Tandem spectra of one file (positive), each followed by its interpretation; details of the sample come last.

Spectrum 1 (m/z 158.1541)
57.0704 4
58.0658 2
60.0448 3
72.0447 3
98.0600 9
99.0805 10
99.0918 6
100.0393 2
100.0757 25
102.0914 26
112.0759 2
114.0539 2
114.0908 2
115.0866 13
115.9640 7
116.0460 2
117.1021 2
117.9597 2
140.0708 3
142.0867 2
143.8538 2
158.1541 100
C9H20NO+; most likely C9H19NO as [M+H]+. No structure assigned. Retention 6.1 min.

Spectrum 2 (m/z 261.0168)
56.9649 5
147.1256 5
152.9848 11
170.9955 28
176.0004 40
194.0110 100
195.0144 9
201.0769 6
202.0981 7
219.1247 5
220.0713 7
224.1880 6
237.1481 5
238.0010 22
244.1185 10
Unassigned. Retention 6.6 min.

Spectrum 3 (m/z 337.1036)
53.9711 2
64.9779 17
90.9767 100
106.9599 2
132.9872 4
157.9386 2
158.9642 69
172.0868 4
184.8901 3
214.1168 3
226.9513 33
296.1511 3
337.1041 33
No annotation. Retention 7.5 min.

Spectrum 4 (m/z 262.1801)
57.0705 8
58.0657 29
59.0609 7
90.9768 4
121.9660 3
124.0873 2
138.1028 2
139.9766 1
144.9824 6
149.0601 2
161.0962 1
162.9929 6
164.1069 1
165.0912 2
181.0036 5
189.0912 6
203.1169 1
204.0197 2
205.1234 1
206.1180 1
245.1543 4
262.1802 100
Composition C16H24NO2+; not identified further. Retention 7.7 min.

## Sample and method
Acquired on: Q Exactive
Sample metadata: material: food; treatment: control diet; run type: medium control
Title: ONR RatStudy
Keywords: Sleep Deprivation
